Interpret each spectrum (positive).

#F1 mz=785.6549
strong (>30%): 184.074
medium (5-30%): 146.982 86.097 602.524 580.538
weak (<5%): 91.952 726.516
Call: Lipid SM 40:2;O2 (C45H89N2O6P, [M+H]+); chains and positions are not fixed. Confidence 0.92. Observed at 776 s. Collision energy 27.5.
Peak formulas, by exact mass: m/z 86.097 C5H12N+; m/z 184.074 C5H15NO4P+

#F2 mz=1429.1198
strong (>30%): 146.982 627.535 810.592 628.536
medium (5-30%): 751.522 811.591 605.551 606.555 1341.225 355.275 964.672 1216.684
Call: Unknown. Observed at 777 s. Collision energy 27.5.

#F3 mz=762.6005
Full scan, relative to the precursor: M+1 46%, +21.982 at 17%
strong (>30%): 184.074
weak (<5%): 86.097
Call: C42H85NO8P+; most likely C42H84NO8P as [M+H]+. No structure assigned. Likely class: Glycerophospholipids. Confidence 0.99. Observed at 779 s. Collision energy 27.5.
Peak formulas, by exact mass: m/z 184.074 C5H15NO4P+

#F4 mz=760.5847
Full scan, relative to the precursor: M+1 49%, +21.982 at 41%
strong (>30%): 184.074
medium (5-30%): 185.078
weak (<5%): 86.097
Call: [M+H]+ of PC 34:1, C42H82NO8P (rule-based lipid annotation). Observed at 779 s. Collision energy 27.5.
Peak formulas, by exact mass: m/z 184.074 C5H15NO4P+

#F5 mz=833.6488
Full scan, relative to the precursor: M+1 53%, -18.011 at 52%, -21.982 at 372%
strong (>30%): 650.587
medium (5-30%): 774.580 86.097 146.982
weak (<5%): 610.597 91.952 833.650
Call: C47H91N2NaO6P+; most likely C47H91N2O6P as [M+Na]+. No structure assigned. Confidence 0.99. Observed at 779 s. Collision energy 27.5.
Peak formulas, by exact mass: m/z 86.097 C5H12N+; m/z 146.982 C2H5NaO4P+; m/z 774.580 C44H82NNaO6P+ (loss of C3H9N); m/z 833.650 C47H91N2NaO6P+ precursor

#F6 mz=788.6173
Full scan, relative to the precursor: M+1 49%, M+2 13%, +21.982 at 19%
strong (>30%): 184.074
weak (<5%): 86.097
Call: C44H87NO8P+; most likely C44H86NO8P as [M+H]+. No structure assigned. Confidence 0.99. Observed at 787 s. Collision energy 27.5.
Peak formulas, by exact mass: m/z 184.074 C5H15NO4P+

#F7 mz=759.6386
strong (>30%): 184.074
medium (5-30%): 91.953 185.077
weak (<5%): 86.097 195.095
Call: Lipid SM 38:1;O2 (C43H87N2O6P, [M+H]+); chains and positions are not fixed. Confidence 0.99. Observed at 787 s. Collision energy 27.5.
Peak formulas, by exact mass: m/z 184.074 C5H15NO4P+

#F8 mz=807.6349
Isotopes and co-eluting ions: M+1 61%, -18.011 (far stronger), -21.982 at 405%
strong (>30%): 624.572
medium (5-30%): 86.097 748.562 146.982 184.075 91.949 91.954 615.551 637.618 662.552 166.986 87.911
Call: Lipid SM 40:2;O2 (C45H89N2O6P, [M+Na]+); chains and positions are not fixed. Confidence 0.95. Observed at 792 s. Collision energy 27.5.
Peak formulas, by exact mass: m/z 86.097 C5H12N+; m/z 146.982 C2H5NaO4P+; m/z 166.986 C2H4N2O5P+; m/z 748.562 C42H80NNaO6P+ (loss of C3H9N)

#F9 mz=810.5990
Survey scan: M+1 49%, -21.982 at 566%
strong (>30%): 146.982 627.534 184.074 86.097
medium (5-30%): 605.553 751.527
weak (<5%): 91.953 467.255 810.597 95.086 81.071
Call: Lipid PC 36:1 (C44H86NO8P, [M+Na]+); chains and positions are not fixed. Another ion of the same compound would help confirm this. Confidence 0.90. Observed at 797 s. Collision energy 27.5.
Peak formulas, by exact mass: m/z 86.097 C5H12N+; m/z 146.982 C2H5NaO4P+; m/z 751.527 C41H77NaO8P+ (loss of C3H9N); m/z 810.597 C44H86NNaO8P+ precursor

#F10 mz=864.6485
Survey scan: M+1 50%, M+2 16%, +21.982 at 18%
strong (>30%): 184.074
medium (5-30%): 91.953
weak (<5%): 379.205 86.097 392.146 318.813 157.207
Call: Fragments are those of a phosphatidylcholine. Mass fits PC 42:5, C50H90NO8P, as [M+H]+. Observed at 797 s. Collision energy 27.5.
Peak formulas, by exact mass: m/z 184.074 C5H15NO4P+

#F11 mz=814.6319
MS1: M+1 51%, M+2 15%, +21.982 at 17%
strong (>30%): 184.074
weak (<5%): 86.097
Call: C46H89NO8P+; most likely C46H88NO8P as [M+H]+. No structure assigned. Confidence 0.94. Observed at 799 s. Collision energy 27.5.
Peak formulas, by exact mass: m/z 184.074 C5H15NO4P+

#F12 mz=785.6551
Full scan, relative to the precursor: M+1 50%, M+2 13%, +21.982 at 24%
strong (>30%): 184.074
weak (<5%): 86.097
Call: Lipid SM 40:2;O2 (C45H89N2O6P, [M+H]+); chains and positions are not fixed. Confidence 0.96. Observed at 799 s. Collision energy 27.5.
Peak formulas, by exact mass: m/z 184.074 C5H15NO4P+

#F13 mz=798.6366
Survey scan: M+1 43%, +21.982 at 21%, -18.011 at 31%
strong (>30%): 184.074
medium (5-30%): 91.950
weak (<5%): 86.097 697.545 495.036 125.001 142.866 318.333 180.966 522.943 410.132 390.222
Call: Level 3: PC O-38:3 | C46H88NO7P | [M+H]+. Observed at 799 s. Collision energy 27.5.
Peak formulas, by exact mass: m/z 86.097 C5H12N+; m/z 184.074 C5H15NO4P+

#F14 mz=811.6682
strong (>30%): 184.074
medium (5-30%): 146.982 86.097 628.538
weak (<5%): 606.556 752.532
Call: Lipid SM 42:3;O2 (C47H91N2O6P, [M+H]+); chains and positions are not fixed. Confidence 0.99. Observed at 801 s. Collision energy 27.5.
Peak formulas, by exact mass: m/z 86.097 C5H12N+; m/z 184.074 C5H15NO4P+

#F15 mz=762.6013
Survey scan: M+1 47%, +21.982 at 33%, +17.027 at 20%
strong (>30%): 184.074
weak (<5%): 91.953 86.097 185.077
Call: Lipid: PC 34:0 (C42H84NO8P, [M+H]+). Observed at 801 s. Collision energy 27.5.
Peak formulas, by exact mass: m/z 184.074 C5H15NO4P+

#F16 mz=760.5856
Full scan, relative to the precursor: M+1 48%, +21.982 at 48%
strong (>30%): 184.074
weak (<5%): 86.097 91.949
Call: PC 34:1, C42H82NO8P, [M+H]+; phosphatidylcholine by its class-specific fragments. Observed at 801 s. Collision energy 27.5.
Peak formulas, by exact mass: m/z 86.097 C5H12N+; m/z 184.074 C5H15NO4P+

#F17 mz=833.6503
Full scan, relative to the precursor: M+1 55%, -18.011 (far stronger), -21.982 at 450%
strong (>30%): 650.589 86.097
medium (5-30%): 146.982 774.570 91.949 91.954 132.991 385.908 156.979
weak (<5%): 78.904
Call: C47H91N2NaO6P+; most likely C47H91N2O6P as [M+Na]+. No structure assigned. Likely class: Sphingolipids. Confidence 0.96. Observed at 801 s. Collision energy 27.5.
Peak formulas, by exact mass: m/z 86.097 C5H12N+; m/z 146.982 C2H5NaO4P+; m/z 156.979 C4H2N2O3P+

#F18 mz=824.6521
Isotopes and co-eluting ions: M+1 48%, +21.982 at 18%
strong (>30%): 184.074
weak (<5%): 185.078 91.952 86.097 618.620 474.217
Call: ether phosphatidylcholine; PC O-40:4; C48H90NO7P; [M+H]+. Observed at 805 s. Collision energy 27.5.
Peak formulas, by exact mass: m/z 184.074 C5H15NO4P+

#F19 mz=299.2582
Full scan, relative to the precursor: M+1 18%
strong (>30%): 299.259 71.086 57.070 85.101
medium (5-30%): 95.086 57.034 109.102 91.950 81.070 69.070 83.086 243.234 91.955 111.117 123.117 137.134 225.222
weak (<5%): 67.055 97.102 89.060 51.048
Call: Composition C18H35O3+; not identified further. Confidence 1.00. Observed at 806 s. Collision energy 27.5.
Peak formulas, by exact mass: m/z 57.034 C3H5O+; m/z 57.070 C4H9+; m/z 67.055 C5H7+; m/z 69.070 C5H9+; m/z 71.086 C5H11+; m/z 81.070 C6H9+; m/z 83.086 C6H11+; m/z 85.101 C6H13+; m/z 95.086 C7H11+; m/z 97.102 C7H13+; m/z 109.102 C8H13+ (loss of C10H22O3); m/z 111.117 C8H15+ (loss of C10H20O3); m/z 123.117 C9H15+ (loss of C9H20O3); m/z 137.134 C10H17+ (loss of C8H18O3); m/z 225.222 C15H29O+ (loss of C3H6O2); m/z 243.234 C15H31O2+ (loss of C3H4O); m/z 299.259 C18H35O3+ precursor

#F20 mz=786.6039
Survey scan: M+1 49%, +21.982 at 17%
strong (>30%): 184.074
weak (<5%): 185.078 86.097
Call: [M+H]+ of PC 36:2, C44H84NO8P (rule-based lipid annotation). Sum composition; the individual chains are not resolved. Observed at 809 s. Collision energy 27.5.
Peak formulas, by exact mass: m/z 184.074 C5H15NO4P+

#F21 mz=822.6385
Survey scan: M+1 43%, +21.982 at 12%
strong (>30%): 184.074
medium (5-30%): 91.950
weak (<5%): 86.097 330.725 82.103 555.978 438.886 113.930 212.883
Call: Level 3: PC O-40:5 | C48H88NO7P | [M+H]+. Observed at 812 s. Collision energy 27.5.
Peak formulas, by exact mass: m/z 86.097 C5H12N+; m/z 184.074 C5H15NO4P+

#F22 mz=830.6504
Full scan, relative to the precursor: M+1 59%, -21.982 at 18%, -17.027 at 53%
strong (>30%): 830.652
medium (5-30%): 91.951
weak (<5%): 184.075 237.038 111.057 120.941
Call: Unassigned. Observed at 814 s. Collision energy 27.5.

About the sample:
Acquired on: Thermo Q Exactive Orbitrap
Run type: pooled QC
This injection: chromatography: Reversed phase; Thermo Acclaim C30 (150 x 2.1mm,3um); material: Blood (plasma)
Study: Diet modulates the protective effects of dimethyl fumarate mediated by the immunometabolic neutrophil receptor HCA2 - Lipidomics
